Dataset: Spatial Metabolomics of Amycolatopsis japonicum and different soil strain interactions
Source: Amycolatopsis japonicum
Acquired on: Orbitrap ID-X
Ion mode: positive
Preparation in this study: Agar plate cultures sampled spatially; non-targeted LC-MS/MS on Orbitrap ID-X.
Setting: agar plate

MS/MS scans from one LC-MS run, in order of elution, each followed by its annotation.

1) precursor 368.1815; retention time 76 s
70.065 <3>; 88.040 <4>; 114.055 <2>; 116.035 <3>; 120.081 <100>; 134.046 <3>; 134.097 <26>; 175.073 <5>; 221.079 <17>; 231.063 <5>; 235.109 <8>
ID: Not annotated.

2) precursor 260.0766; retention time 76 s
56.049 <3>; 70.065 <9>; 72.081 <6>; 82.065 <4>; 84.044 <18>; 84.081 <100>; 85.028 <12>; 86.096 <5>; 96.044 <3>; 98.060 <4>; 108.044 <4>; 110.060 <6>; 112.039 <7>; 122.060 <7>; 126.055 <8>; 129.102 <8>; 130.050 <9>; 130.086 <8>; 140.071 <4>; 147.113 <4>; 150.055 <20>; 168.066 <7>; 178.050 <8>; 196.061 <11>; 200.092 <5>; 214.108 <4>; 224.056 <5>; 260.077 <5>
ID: Ion formula probably C10H14NO7+. Class: Carboxylic acids and derivatives. Estimated probability 0.81.
Assigned peaks: m/z 70.065 C4H8N+ (loss of C6H6O7) | m/z 72.081 C4H10N+ (loss of C6H4O7) | m/z 84.044 C4H6NO+ (loss of C6H8O6) | m/z 84.081 C5H10N+ (loss of C5H4O7) | m/z 85.028 C4H5O2+ (loss of C6H9NO5) | m/z 110.060 C6H8NO+ (loss of C4H6O6) | m/z 112.039 C5H6NO2+ (loss of C5H8O5) | m/z 122.060 C7H8NO+ (loss of C3H6O6) | m/z 126.055 C6H8NO2+ (loss of C4H6O5) | m/z 130.050 C5H8NO3+ (loss of C5H6O4) | m/z 130.086 C6H12NO2+ (loss of C4H2O5) | m/z 140.071 C7H10NO2+ (loss of C3H4O5) | m/z 150.055 C8H8NO2+ (loss of C2H6O5) | m/z 168.066 C8H10NO3+ (loss of C2H4O4) | m/z 178.050 C9H8NO3+ (loss of CH6O4) | m/z 196.061 C9H10NO4+ (loss of CH2O2 + H2O) | m/z 260.077 C10H14NO7+ (precursor)

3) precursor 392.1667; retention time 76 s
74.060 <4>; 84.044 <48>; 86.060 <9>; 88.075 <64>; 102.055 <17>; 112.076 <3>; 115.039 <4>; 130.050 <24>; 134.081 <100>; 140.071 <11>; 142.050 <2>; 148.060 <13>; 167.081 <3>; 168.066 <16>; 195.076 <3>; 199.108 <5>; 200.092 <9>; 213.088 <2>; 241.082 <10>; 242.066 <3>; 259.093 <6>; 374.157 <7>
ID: Ion C15H26N3O9+, likely [M+H]+ of C15H25N3O9; structure open. Class: Carboxylic acids and derivatives. Estimated probability 1.00.
Assigned peaks: m/z 74.060 C3H8NO+ | m/z 84.044 C4H6NO+ | m/z 86.060 C4H8NO+ | m/z 88.075 C4H10NO+ | m/z 102.055 C4H8NO2+ | m/z 115.039 C5H7O3+ | m/z 130.050 C5H8NO3+ | m/z 134.081 C5H12NO3+ | m/z 140.071 C7H10NO2+ | m/z 148.060 C5H10NO4+ | m/z 168.066 C8H10NO3+ | m/z 199.108 C9H15N2O3+ (loss of C6H11NO6) | m/z 200.092 C9H14NO4+ (loss of C6H12N2O5) | m/z 241.082 C10H13N2O5+ (loss of C5H13NO4) | m/z 259.093 C10H15N2O6+ (loss of C5H11NO3) | m/z 374.157 C15H24N3O8+ (loss of H2O)

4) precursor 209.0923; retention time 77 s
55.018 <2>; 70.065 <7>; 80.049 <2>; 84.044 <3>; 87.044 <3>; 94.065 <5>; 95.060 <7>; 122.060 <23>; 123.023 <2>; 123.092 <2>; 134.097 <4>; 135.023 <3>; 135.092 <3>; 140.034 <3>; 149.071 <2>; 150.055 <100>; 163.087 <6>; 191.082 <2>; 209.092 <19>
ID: The ion is C10H13N2O3+. Estimated probability 1.00.
Assigned peaks: m/z 70.065 C4H8N+ (loss of C6H5NO3) | m/z 94.065 C6H8N+ (loss of C4H5NO3) | m/z 95.060 C5H7N2+ (loss of C5H6O3) | m/z 122.060 C7H8NO+ (loss of C3H5NO2) | m/z 134.097 C9H12N+ (loss of CHNO3) | m/z 150.055 C8H8NO2+ (loss of C2H5NO) | m/z 163.087 C9H11N2O+ (loss of CH2O2) | m/z 209.092 C10H13N2O3+ (precursor)

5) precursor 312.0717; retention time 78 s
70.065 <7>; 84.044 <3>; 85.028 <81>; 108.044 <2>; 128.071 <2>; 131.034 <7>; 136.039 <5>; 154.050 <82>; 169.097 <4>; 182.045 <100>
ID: Ion formula probably C13H14NO8+. Estimated probability 0.83.
Assigned peaks: m/z 70.065 C4H8N+ | m/z 85.028 C4H5O2+ | m/z 131.034 C5H7O4+ (loss of C8H7NO4) | m/z 136.039 C7H6NO2+ (loss of C6H8O6) | m/z 154.050 C7H8NO3+ (loss of C6H6O5) | m/z 182.045 C8H8NO4+ (loss of C5H6O4)

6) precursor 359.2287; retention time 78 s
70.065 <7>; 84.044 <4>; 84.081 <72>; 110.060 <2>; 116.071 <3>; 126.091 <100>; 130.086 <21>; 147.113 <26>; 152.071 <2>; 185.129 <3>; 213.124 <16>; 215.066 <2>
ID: Ion C16H31N4O5+, likely [M+H]+ of C16H30N4O5; structure open. Estimated probability 0.97.
Assigned peaks: m/z 70.065 C4H8N+ | m/z 84.081 C5H10N+ | m/z 126.091 C7H12NO+ | m/z 130.086 C6H12NO2+ | m/z 147.113 C6H15N2O2+ | m/z 213.124 C10H17N2O3+ (loss of C6H14N2O2)
Ranked candidates for C16H30N4O5 [M+H]+: CC(=O)NCCCCC(NC(C)=O)C(=O)NCCCCC(N)C(=O)O (in silico) (0.15) | CC(=O)NCCCCC(NC(C)=O)C(=O)NC(CCCCN)C(=O)O (in silico) (0.07) | none of these (0.78)

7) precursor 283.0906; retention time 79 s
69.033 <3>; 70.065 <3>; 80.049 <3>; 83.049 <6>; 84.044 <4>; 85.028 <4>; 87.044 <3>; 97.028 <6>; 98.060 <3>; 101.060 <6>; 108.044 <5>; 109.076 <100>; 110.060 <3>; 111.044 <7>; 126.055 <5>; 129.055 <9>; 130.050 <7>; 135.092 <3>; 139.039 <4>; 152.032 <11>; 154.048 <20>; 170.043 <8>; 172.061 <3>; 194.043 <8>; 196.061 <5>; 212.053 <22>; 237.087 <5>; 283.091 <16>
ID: Ion C10H16N2NaO6+, likely [M+Na]+ of C10H16N2O6; structure open. Class: Carboxylic acids and derivatives. This ion alone may not settle the call. Estimated probability 0.91.
Assigned peaks: m/z 83.049 C5H7O+ | m/z 84.044 C4H6NO+ (loss of C6H10NNaO5) | m/z 85.028 C4H5O2+ (loss of C6H11N2NaO4) | m/z 97.028 C5H5O2+ (loss of C5H11N2NaO4) | m/z 101.060 C5H9O2+ (loss of C5H7N2NaO4) | m/z 108.044 C6H6NO+ (loss of C4H10NNaO5) | m/z 109.076 C6H9N2+ (loss of C4H7NaO6) | m/z 111.044 C6H7O2+ (loss of C4H9N2NaO4) | m/z 126.055 C6H8NO2+ (loss of C4H8NNaO4) | m/z 129.055 C6H9O3+ (loss of C4H7N2NaO3) | m/z 130.050 C5H8NO3+ (loss of C5H8NNaO3) | m/z 152.032 C5H7NNaO3+ (loss of C5H9NO3) | m/z 154.048 C5H9NNaO3+ (loss of C5H7NO3) | m/z 170.043 C5H9NNaO4+ (loss of C5H7NO2) | m/z 194.043 C7H9NNaO4+ (loss of C3H7NO2) | m/z 196.061 C9H10NO4+ (loss of CH6NNaO2) | m/z 212.053 C7H11NNaO5+ (loss of C3H5NO) | m/z 283.091 C10H16N2NaO6+ (precursor)

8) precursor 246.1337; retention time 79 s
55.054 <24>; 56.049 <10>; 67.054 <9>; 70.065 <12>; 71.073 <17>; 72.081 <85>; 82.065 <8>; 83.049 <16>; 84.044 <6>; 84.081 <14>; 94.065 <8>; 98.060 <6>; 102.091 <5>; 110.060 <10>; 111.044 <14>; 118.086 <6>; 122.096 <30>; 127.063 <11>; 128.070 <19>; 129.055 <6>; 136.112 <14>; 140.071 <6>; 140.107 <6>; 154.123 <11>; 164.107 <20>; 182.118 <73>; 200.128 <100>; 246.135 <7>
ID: Ion C11H20NO5+, likely [M+H]+ of C11H19NO5; structure open. Class: Carboxylic acids and derivatives. Estimated probability 0.99.
Assigned peaks: m/z 55.054 C4H7+ (loss of C7H13NO5) | m/z 56.049 C3H6N+ (loss of C8H14O5) | m/z 67.054 C5H7+ (loss of C6H13NO5) | m/z 70.065 C4H8N+ (loss of C7H12O5) | m/z 72.081 C4H10N+ (loss of C7H10O5) | m/z 82.065 C5H8N+ (loss of C6H12O5) | m/z 83.049 C5H7O+ (loss of C6H13NO4) | m/z 84.044 C4H6NO+ (loss of C7H14O4) | m/z 84.081 C5H10N+ (loss of C6H10O5) | m/z 94.065 C6H8N+ (loss of C5H12O5) | m/z 98.060 C5H8NO+ (loss of C6H12O4) | m/z 102.091 C5H12NO+ (loss of C6H8O4) | m/z 110.060 C6H8NO+ (loss of C5H12O4) | m/z 111.044 C6H7O2+ (loss of C5H13NO3) | m/z 118.086 C5H12NO2+ (loss of C6H8O3) | m/z 122.096 C8H12N+ (loss of C3H8O5) | m/z 128.070 C6H10NO2+ (loss of C5H10O3) | m/z 129.055 C6H9O3+ (loss of C5H11NO2) | m/z 136.112 C9H14N+ (loss of C2H6O5) | m/z 140.071 C7H10NO2+ (loss of C4H10O3) | m/z 140.107 C8H14NO+ (loss of C3H6O4) | m/z 154.123 C9H16NO+ (loss of C2H4O4) | m/z 164.107 C10H14NO+ (loss of CH6O4) | m/z 182.118 C10H16NO2+ (loss of CH2O2 + H2O) | m/z 200.128 C10H18NO3+ (loss of CH2O2) | m/z 246.135 C11H20NO5+ (precursor)

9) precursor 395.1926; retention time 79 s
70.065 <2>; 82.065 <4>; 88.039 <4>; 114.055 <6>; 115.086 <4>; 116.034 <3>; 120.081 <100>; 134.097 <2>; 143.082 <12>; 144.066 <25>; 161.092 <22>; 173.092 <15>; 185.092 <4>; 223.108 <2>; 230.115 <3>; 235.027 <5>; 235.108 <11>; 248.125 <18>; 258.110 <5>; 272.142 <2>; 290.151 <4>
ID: Ion C18H27N4O6+, likely [M+H]+ of C18H26N4O6; structure open. Class: Carboxylic acids and derivatives. Estimated probability 0.98.
Assigned peaks: m/z 82.065 C5H8N+ | m/z 114.055 C5H8NO2+ | m/z 120.081 C8H10N+ | m/z 143.082 C6H11N2O2+ | m/z 144.066 C6H10NO3+ | m/z 161.092 C6H13N2O3+ | m/z 173.092 C7H13N2O3+ | m/z 185.092 C8H13N2O3+ | m/z 235.108 C12H15N2O3+ (loss of C6H12N2O3) | m/z 248.125 C9H18N3O5+ (loss of C9H9NO)

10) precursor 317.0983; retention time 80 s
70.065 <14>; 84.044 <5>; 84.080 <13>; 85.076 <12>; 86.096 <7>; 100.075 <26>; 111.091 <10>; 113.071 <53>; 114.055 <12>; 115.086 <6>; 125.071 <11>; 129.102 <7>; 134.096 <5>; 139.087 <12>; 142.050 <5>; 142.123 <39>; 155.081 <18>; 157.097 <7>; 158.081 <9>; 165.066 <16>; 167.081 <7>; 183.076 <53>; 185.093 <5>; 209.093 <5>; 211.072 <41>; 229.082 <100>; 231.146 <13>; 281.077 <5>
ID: The ion is C12H17N2O8+. Estimated probability 0.96.
Assigned peaks: m/z 70.065 C4H8N+ | m/z 84.044 C4H6NO+ | m/z 84.080 C5H10N+ | m/z 85.076 C4H9N2+ | m/z 86.096 C5H12N+ | m/z 100.075 C5H10NO+ | m/z 111.091 C6H11N2+ | m/z 113.071 C5H9N2O+ | m/z 114.055 C5H8NO2+ | m/z 115.086 C5H11N2O+ | m/z 125.071 C6H9N2O+ (loss of C6H8O7) | m/z 129.102 C6H13N2O+ (loss of C6H4O7) | m/z 134.096 C9H12N+ (loss of C3H5NO8) | m/z 139.087 C7H11N2O+ (loss of C5H6O7) | m/z 142.050 C6H8NO3+ (loss of C6H9NO5) | m/z 155.081 C7H11N2O2+ (loss of C5H6O6) | m/z 157.097 C7H13N2O2+ (loss of C5H4O6) | m/z 158.081 C7H12NO3+ (loss of C5H5NO5) | m/z 165.066 C8H9N2O2+ (loss of C4H8O6) | m/z 167.081 C8H11N2O2+ (loss of C4H6O6) | m/z 183.076 C8H11N2O3+ (loss of C4H6O5) | m/z 185.093 C8H13N2O3+ (loss of C4H4O5) | m/z 211.072 C9H11N2O4+ (loss of C3H6O4) | m/z 229.082 C9H13N2O5+ (loss of C3H4O3) | m/z 281.077 C12H13N2O6+ (loss of 2 H2O)

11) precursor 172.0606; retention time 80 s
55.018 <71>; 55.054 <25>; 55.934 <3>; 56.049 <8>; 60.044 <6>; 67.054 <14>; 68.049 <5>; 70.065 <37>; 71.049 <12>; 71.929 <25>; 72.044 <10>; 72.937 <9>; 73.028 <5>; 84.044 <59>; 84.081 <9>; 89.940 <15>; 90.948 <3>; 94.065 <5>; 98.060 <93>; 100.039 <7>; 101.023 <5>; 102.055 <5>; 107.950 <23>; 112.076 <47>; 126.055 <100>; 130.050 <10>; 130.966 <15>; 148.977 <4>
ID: The ion is C7H10NO4+. Estimated probability 1.00.
Assigned peaks: m/z 55.018 C3H3O+ (loss of C4H7NO3) | m/z 55.054 C4H7+ (loss of C3H3NO4) | m/z 56.049 C3H6N+ (loss of C4H4O4) | m/z 60.044 C2H6NO+ (loss of C5H4O3) | m/z 67.054 C5H7+ (loss of C2H3NO4) | m/z 68.049 C4H6N+ (loss of C3H4O4) | m/z 70.065 C4H8N+ (loss of C3H2O4) | m/z 71.049 C4H7O+ (loss of C3H3NO3) | m/z 72.044 C3H6NO+ (loss of C4H4O3) | m/z 73.028 C3H5O2+ (loss of C4H5NO2) | m/z 84.044 C4H6NO+ (loss of C3H4O3) | m/z 84.081 C5H10N+ (loss of C2O4) | m/z 94.065 C6H8N+ (loss of CH2O4) | m/z 98.060 C5H8NO+ (loss of C2H2O3) | m/z 100.039 C4H6NO2+ (loss of C3H4O2) | m/z 101.023 C4H5O3+ (loss of C3H5NO) | m/z 102.055 C4H8NO2+ (loss of C3H2O2) | m/z 126.055 C6H8NO2+ (loss of CH2O2) | m/z 130.050 C5H8NO3+ (loss of C2H2O)

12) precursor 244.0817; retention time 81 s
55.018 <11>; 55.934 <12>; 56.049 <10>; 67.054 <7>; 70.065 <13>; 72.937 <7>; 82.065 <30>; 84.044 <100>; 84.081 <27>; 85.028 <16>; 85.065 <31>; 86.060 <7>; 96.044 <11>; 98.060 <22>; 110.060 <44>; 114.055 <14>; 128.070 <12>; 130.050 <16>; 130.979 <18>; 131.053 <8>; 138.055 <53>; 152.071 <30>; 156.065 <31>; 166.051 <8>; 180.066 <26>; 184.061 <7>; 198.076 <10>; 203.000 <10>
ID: The ion is C10H14NO6+. Class: Carboxylic acids and derivatives. Estimated probability 0.99.
Assigned peaks: m/z 55.018 C3H3O+ (loss of C7H11NO5) | m/z 56.049 C3H6N+ (loss of C7H8O6) | m/z 67.054 C5H7+ (loss of C5H7NO6) | m/z 70.065 C4H8N+ (loss of C6H6O6) | m/z 82.065 C5H8N+ (loss of C5H6O6) | m/z 84.044 C4H6NO+ (loss of C6H8O5) | m/z 84.081 C5H10N+ (loss of C5H4O6) | m/z 85.028 C4H5O2+ (loss of C6H9NO4) | m/z 85.065 C5H9O+ (loss of C5H5NO5) | m/z 86.060 C4H8NO+ (loss of C6H6O5) | m/z 96.044 C5H6NO+ (loss of C5H8O5) | m/z 98.060 C5H8NO+ (loss of C5H6O5) | m/z 110.060 C6H8NO+ (loss of C4H6O5) | m/z 114.055 C5H8NO2+ (loss of C5H6O4) | m/z 128.070 C6H10NO2+ (loss of C4H4O4) | m/z 130.050 C5H8NO3+ (loss of C5H6O3) | m/z 138.055 C7H8NO2+ (loss of C3H6O4) | m/z 152.071 C8H10NO2+ (loss of C2H4O4) | m/z 156.065 C7H10NO3+ (loss of C3H4O3) | m/z 180.066 C9H10NO3+ (loss of CH2O2 + H2O) | m/z 184.061 C8H10NO4+ (loss of C2H4O2) | m/z 198.076 C9H12NO4+ (loss of CH2O2)
Ranked candidates for C10H13NO6 [M+H]+: 2-(2,6-dioxopiperidin-1-yl)pentanedioic acid, O=C(O)CCC(C(=O)O)N1C(=O)CCCC1=O (0.11) | none of these (0.89)

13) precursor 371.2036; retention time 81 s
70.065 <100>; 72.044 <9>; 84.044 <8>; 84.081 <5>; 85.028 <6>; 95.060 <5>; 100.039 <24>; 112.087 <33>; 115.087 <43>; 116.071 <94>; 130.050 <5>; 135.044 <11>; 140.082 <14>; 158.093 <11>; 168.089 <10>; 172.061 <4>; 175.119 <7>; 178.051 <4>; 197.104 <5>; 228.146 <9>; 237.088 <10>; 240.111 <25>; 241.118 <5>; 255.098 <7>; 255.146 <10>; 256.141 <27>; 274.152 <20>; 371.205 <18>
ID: Ion C15H27N6O5+, likely [M+H]+ of C15H26N6O5; structure open. Estimated probability 0.99.
Assigned peaks: m/z 70.065 C4H8N+ | m/z 72.044 C3H6NO+ | m/z 84.044 C4H6NO+ | m/z 84.081 C5H10N+ | m/z 85.028 C4H5O2+ | m/z 95.060 C5H7N2+ | m/z 100.039 C4H6NO2+ | m/z 112.087 C5H10N3+ | m/z 115.087 C5H11N2O+ | m/z 116.071 C5H10NO2+ | m/z 130.050 C5H8NO3+ | m/z 135.044 C8H7O2+ | m/z 140.082 C6H10N3O+ | m/z 158.093 C6H12N3O2+ | m/z 175.119 C6H15N4O2+ (loss of C9H12N2O3) | m/z 197.104 C8H13N4O2+ (loss of C7H14N2O3) | m/z 228.146 C9H18N5O2+ (loss of C6H9NO3) | m/z 240.111 C12H12N6+• | m/z 241.118 C11H17N2O4+ (loss of C4H10N4O) | m/z 255.146 C11H19N4O3+ (loss of C4H8N2O2) | m/z 256.141 C10H18N5O3+ (loss of C5H9NO2) | m/z 371.205 C15H27N6O5+ (precursor)

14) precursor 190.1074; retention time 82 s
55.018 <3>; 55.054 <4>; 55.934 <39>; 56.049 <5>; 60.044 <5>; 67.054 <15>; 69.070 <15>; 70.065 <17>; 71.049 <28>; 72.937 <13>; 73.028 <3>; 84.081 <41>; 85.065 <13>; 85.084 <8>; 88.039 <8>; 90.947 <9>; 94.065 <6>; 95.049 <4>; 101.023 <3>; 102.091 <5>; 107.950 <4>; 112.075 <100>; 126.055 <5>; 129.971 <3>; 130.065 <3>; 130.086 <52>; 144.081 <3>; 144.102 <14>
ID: The ion is C8H16NO4+. Estimated probability 1.00.
Assigned peaks: m/z 55.054 C4H7+ (loss of C4H9NO4) | m/z 56.049 C3H6N+ (loss of C5H10O4) | m/z 60.044 C2H6NO+ (loss of C6H10O3) | m/z 67.054 C5H7+ (loss of C3H9NO4) | m/z 69.070 C5H9+ (loss of C3H7NO4) | m/z 70.065 C4H8N+ (loss of C4H8O4) | m/z 71.049 C4H7O+ (loss of C4H9NO3) | m/z 84.081 C5H10N+ (loss of C3H6O4) | m/z 85.065 C5H9O+ (loss of C3H7NO3) | m/z 88.039 C3H6NO2+ (loss of C5H10O2) | m/z 94.065 C6H8N+ (loss of C2H8O4) | m/z 95.049 C6H7O+ (loss of C2H9NO3) | m/z 102.091 C5H12NO+ (loss of C3H4O3) | m/z 112.075 C6H10NO+ (loss of C2H6O3) | m/z 126.055 C6H8NO2+ (loss of C2H8O2) | m/z 130.086 C6H12NO2+ (loss of C2H4O2) | m/z 144.102 C7H14NO2+ (loss of CH2O2)

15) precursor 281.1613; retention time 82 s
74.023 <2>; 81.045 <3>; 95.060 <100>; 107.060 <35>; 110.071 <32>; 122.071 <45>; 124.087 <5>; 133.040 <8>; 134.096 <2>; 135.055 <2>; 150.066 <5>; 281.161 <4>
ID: Ion C13H21N4O3+, likely [M+H]+ of C13H20N4O3; structure open. Class: Carboxylic acids and derivatives. Estimated probability 0.97.
Assigned peaks: m/z 95.060 C5H7N2+ (loss of C8H14N2O3) | m/z 107.060 C6H7N2+ (loss of C7H14N2O3) | m/z 110.071 C5H8N3+ (loss of C8H13NO3) | m/z 122.071 C6H8N3+ (loss of C7H13NO3) | m/z 124.087 C6H10N3+ (loss of C7H11NO3) | m/z 133.040 C7H5N2O+ (loss of C6H16N2O2) | m/z 150.066 C7H8N3O+ (loss of C6H13NO2) | m/z 281.161 C13H21N4O3+ (precursor)

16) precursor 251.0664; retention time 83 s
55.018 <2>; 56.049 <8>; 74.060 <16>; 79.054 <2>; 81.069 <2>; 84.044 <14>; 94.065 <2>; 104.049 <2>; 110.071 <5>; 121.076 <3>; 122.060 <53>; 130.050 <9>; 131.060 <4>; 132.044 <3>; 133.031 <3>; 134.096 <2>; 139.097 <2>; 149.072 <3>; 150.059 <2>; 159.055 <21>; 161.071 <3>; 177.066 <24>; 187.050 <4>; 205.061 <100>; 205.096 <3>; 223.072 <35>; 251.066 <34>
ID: Ion C11H11N2O5+, likely [M+H]+ of C11H10N2O5; structure open. Estimated probability 0.91.
Assigned peaks: m/z 56.049 C3H6N+ (loss of C8H5NO5) | m/z 84.044 C4H6NO+ (loss of C7H5NO4) | m/z 122.060 C7H8NO+ (loss of C4H3NO4) | m/z 130.050 C5H8NO3+ (loss of C6H3NO2) | m/z 131.060 C8H7N2+ (loss of C3H4O5) | m/z 159.055 C9H7N2O+ (loss of C2H4O4) | m/z 177.066 C9H9N2O2+ (loss of C2H2O3) | m/z 187.050 C10H7N2O2+ (loss of CH2O2 + H2O) | m/z 205.061 C10H9N2O3+ (loss of CH2O2) | m/z 223.072 C10H11N2O4+ (loss of CO) | m/z 251.066 C11H11N2O5+ (precursor)

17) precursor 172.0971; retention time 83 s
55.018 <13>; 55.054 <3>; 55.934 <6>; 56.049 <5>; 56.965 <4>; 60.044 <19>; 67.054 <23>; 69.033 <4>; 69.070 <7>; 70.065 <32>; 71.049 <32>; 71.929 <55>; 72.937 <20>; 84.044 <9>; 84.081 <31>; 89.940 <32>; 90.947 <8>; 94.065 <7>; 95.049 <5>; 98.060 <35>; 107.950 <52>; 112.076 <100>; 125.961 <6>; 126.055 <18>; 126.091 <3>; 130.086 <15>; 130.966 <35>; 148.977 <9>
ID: The ion is C8H14NO3+. Estimated probability 0.97.
Assigned peaks: m/z 55.018 C3H3O+ (loss of C5H11NO2) | m/z 56.049 C3H6N+ (loss of C5H8O3) | m/z 60.044 C2H6NO+ (loss of C6H8O2) | m/z 67.054 C5H7+ (loss of C3H7NO3) | m/z 69.070 C5H9+ (loss of C3H5NO3) | m/z 70.065 C4H8N+ (loss of C4H6O3) | m/z 71.049 C4H7O+ (loss of C4H7NO2) | m/z 84.044 C4H6NO+ (loss of C4H8O2) | m/z 84.081 C5H10N+ (loss of C3H4O3) | m/z 94.065 C6H8N+ (loss of C2H6O3) | m/z 95.049 C6H7O+ (loss of C2H7NO2) | m/z 98.060 C5H8NO+ (loss of C3H6O2) | m/z 112.076 C6H10NO+ (loss of C2H4O2) | m/z 126.055 C6H8NO2+ (loss of C2H6O) | m/z 130.086 C6H12NO2+ (loss of C2H2O)

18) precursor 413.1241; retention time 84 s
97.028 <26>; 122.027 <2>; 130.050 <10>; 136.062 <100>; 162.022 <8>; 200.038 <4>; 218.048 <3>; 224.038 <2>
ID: Ion C15H21N6O6S+, likely [M+H]+ of C15H20N6O6S; structure open. Class: 5'-deoxyribonucleosides. Estimated probability 0.99.
Assigned peaks: m/z 97.028 C5H5O2+ | m/z 130.050 C5H8NO3+ | m/z 136.062 C5H6N5+ | m/z 162.022 C5H8NO3S+ | m/z 200.038 C8H10NO3S+
Ranked candidates for C15H20N6O6S [M+H]+: CC(=O)NC(CSCC1OC(n2cnc3c(N)ncnc32)C(O)C1O)C(=O)O (in silico) (0.22) | none of these (0.78)

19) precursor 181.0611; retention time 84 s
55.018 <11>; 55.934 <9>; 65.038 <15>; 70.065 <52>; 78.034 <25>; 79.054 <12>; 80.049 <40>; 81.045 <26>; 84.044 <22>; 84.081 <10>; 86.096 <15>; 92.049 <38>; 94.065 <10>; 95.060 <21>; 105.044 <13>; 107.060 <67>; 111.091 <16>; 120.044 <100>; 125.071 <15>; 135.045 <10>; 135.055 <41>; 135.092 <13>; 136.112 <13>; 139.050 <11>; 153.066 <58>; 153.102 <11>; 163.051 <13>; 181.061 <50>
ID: The ion is C8H9N2O3+. Estimated probability 0.98.
Assigned peaks: m/z 55.018 C3H3O+ (loss of C5H6N2O2) | m/z 65.038 C5H5+ (loss of C3H4N2O3) | m/z 78.034 C5H4N+ (loss of C3H5NO3) | m/z 79.054 C6H7+ (loss of C2H2N2O3) | m/z 80.049 C5H6N+ (loss of C3H3NO3) | m/z 81.045 C4H5N2+ (loss of C4H4O3) | m/z 84.044 C4H6NO+ (loss of C4H3NO2) | m/z 92.049 C6H6N+ (loss of C2H3NO3) | m/z 94.065 C6H8N+ (loss of C2HNO3) | m/z 95.060 C5H7N2+ (loss of C3H2O3) | m/z 105.044 C6H5N2+ (loss of C2H4O3) | m/z 107.060 C6H7N2+ (loss of C2H2O3) | m/z 120.044 C7H6NO+ (loss of CH3NO2) | m/z 125.071 C6H9N2O+ (loss of C2O2) | m/z 135.055 C7H7N2O+ (loss of CH2O2) | m/z 139.050 C6H7N2O2+ (loss of C2H2O) | m/z 153.066 C7H9N2O2+ (loss of CO) | m/z 163.051 C8H7N2O2+ (loss of H2O) | m/z 181.061 C8H9N2O3+ (precursor)

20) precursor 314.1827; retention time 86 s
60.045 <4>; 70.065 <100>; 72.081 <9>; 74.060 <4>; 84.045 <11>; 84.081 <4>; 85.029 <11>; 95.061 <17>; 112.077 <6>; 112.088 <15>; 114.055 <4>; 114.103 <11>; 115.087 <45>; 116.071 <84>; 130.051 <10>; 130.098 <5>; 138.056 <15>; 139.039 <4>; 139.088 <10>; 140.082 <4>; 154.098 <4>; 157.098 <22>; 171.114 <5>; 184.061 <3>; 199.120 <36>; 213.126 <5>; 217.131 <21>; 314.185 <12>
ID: Ion C13H24N5O4+, likely [M+H]+ of C13H23N5O4; structure open. Class: Polypeptides. Estimated probability 0.97.
Assigned peaks: m/z 60.045 C2H6NO+ | m/z 70.065 C4H8N+ | m/z 72.081 C4H10N+ | m/z 84.045 C4H6NO+ | m/z 84.081 C5H10N+ | m/z 85.029 C4H5O2+ | m/z 95.061 C5H7N2+ | m/z 112.088 C5H10N3+ | m/z 114.103 C5H12N3+ | m/z 115.087 C5H11N2O+ (loss of C8H13N3O3) | m/z 116.071 C5H10NO2+ (loss of C8H14N4O2) | m/z 130.098 C5H12N3O+ (loss of C8H12N2O3) | m/z 138.056 C7H8NO2+ (loss of C6H16N4O2) | m/z 140.082 C6H10N3O+ (loss of C7H14N2O3) | m/z 171.114 C8H15N2O2+ (loss of C5H9N3O2) | m/z 314.185 C13H24N5O4+ (precursor)
Ranked candidates for C13H23N5O4 [M+H]+: CC(=O)NC(CCCNC(=N)N)C(=O)N1CCCC1C(=O)O (in silico) (0.21) | none of these (0.79)
